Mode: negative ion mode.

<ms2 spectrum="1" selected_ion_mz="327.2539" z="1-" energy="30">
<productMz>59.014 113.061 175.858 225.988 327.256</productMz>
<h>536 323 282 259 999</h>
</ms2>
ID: The ion is C19H35O4-. (p = 0.92). Retention 20.0 min.
Peak formulas, by exact mass: 59.014 C2H3O2- | 113.061 C6H9O2- | 327.256 precursor

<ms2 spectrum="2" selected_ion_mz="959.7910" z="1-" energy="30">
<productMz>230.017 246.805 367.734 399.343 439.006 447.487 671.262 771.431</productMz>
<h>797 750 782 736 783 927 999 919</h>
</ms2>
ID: Unknown. Retention 20.0 min.

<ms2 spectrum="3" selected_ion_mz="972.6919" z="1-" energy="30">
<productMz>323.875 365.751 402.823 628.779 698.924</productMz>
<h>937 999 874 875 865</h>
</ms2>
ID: No annotation. Retention 20.0 min.

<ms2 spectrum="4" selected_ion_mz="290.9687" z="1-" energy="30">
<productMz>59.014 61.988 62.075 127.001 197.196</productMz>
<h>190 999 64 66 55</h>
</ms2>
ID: No annotation. Retention 20.0 min.

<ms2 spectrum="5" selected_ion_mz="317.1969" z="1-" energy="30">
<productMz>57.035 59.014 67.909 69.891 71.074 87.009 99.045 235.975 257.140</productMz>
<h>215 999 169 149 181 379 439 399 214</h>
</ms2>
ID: The ion is C16H29O6-. (p = 0.98). Retention 20.0 min.
Peak formulas, by exact mass: 57.035 C3H5O- | 59.014 C2H3O2- | 87.009 C3H3O3- | 99.045 C5H7O2- | 257.140 C13H21O5-

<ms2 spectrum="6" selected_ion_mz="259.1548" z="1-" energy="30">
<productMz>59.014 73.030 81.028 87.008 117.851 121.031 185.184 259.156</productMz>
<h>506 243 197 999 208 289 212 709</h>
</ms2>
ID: The ion is C13H23O5-. (p = 1.00). Retention 20.0 min.
Peak formulas, by exact mass: 59.014 C2H3O2- | 73.030 C3H5O2- | 87.008 C3H3O3- | 259.156 precursor

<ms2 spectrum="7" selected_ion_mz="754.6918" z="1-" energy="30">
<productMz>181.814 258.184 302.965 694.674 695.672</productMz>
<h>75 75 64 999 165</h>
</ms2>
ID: The ion is C46H92NO6-. (p = 0.97). Retention 19.9 min.
Peak formulas, by exact mass: 694.674 C44H88NO4-

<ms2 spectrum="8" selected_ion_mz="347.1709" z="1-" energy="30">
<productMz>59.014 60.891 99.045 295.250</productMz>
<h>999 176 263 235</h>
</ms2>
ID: The ion is C16H27O8-. (p = 0.97). Retention 19.9 min.
Peak formulas, by exact mass: 59.014 C2H3O2- | 99.045 C5H7O2-

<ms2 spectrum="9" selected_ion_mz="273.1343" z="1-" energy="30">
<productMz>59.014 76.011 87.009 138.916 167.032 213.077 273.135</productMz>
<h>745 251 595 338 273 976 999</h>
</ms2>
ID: The ion is C13H21O6-. (p = 0.99). Retention 20.0 min.
Peak formulas, by exact mass: 59.014 C2H3O2- | 87.009 C3H3O3- | 213.077 C10H13O5- | 273.135 precursor

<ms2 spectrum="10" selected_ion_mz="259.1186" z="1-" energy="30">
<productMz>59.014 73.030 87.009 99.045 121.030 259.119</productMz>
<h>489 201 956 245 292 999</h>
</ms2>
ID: The ion is C12H19O6-. (p = 0.97). Retention 20.0 min.
Peak formulas, by exact mass: 59.014 C2H3O2- | 73.030 C3H5O2- | 87.009 C3H3O3- | 99.045 C5H7O2- | 121.030 C7H5O2- | 259.119 precursor

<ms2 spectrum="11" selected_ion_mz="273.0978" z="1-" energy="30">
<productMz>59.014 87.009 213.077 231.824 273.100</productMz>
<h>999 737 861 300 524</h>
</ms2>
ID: The ion is C12H17O7-. (p = 0.92). Retention 20.0 min.
Peak formulas, by exact mass: 59.014 C2H3O2- | 87.009 C3H3O3- | 213.077 C10H13O5- | 273.100 precursor

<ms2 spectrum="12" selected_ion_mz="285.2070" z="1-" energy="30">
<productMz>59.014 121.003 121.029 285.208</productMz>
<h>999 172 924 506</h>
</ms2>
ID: The ion is C16H29O4-. (p = 0.96). Retention 20.0 min.
Peak formulas, by exact mass: 59.014 C2H3O2- | 121.029 C7H5O2- | 285.208 precursor

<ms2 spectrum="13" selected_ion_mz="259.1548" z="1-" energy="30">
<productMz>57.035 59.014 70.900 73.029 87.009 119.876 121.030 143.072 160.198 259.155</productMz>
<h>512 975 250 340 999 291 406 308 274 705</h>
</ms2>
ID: The ion is C13H23O5-. (p = 1.00). Retention 19.9 min.
Peak formulas, by exact mass: 57.035 C3H5O- | 59.014 C2H3O2- | 73.029 C3H5O2- | 87.009 C3H3O3- | 121.030 C7H5O2- | 143.072 C7H11O3- | 259.155 precursor

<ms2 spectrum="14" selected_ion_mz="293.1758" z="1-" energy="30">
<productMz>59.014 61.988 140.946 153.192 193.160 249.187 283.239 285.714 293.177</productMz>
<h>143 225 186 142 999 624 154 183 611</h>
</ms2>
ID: The ion is C17H25O4-. (p = 0.99). Retention 19.9 min.
Peak formulas, by exact mass: 59.014 C2H3O2- | 193.160 C13H21O- | 249.187 C16H25O2- | 293.177 precursor

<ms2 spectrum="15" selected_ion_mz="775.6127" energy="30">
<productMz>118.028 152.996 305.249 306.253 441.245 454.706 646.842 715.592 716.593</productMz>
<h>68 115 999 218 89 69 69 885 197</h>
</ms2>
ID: No annotation. Retention 19.9 min.

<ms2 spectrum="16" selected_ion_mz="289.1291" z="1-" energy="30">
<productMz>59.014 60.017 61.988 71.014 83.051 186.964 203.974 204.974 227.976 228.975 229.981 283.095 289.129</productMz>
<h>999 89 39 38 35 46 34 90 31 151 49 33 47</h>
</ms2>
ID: The ion is C13H21O7-. Another ion of the same compound would help confirm this. (p = 0.92). Retention 20.0 min.
Peak formulas, by exact mass: 59.014 C2H3O2- | 289.129 precursor

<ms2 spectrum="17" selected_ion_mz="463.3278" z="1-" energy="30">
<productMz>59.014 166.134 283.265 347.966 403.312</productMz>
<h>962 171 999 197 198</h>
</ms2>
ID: The ion is C24H47O8-. Another ion of the same compound would help confirm this. (p = 0.91). Retention 20.0 min.
Peak formulas, by exact mass: 59.014 C2H3O2- | 283.265 C18H35O2-

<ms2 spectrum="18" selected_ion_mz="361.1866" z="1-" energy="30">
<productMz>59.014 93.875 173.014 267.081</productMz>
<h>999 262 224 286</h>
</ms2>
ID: The ion is C17H29O8-. (p = 0.92). Retention 20.0 min.
Peak formulas, by exact mass: 59.014 C2H3O2-

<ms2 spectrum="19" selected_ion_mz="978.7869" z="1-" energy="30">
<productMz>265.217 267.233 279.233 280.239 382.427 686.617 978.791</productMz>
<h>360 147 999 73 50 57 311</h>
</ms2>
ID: No annotation. Retention 20.0 min.

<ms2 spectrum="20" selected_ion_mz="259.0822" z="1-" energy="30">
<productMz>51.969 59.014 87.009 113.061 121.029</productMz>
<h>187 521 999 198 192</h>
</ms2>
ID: The ion is C11H15O7-. (p = 0.99). Retention 20.0 min.
Peak formulas, by exact mass: 59.014 C2H3O2- | 87.009 C3H3O3- | 113.061 C6H9O2- | 121.029 C7H5O2-
Possible structures for C10H14O5 [M+HCOO]- (probability): 13% COC(=O)C1=CC(O)CC(OC(C)=O)C1 | 5% dimethyl 7-oxabicyclo[4.1.0]heptane-3,4-dicarboxylate, COC(=O)C1CC2OC2CC1C(=O)OC | 3% CC(=O)OC1C=CC(OC(C)=O)C(O)C1 | 79% none of these

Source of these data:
Source: Caenorhabditis elegans
Acquired on: Thermo Orbitrap ID-X Tribrid
Preparation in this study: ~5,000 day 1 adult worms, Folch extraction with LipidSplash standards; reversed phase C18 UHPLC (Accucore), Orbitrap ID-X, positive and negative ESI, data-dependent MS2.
Method: negative mode lipidomics, C18
Time: day 1 adult
Medium: NGM plates with OP50, 51 mM NaCl
Genotype: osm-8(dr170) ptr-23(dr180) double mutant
Material: whole worms (day 1 adults)
Project: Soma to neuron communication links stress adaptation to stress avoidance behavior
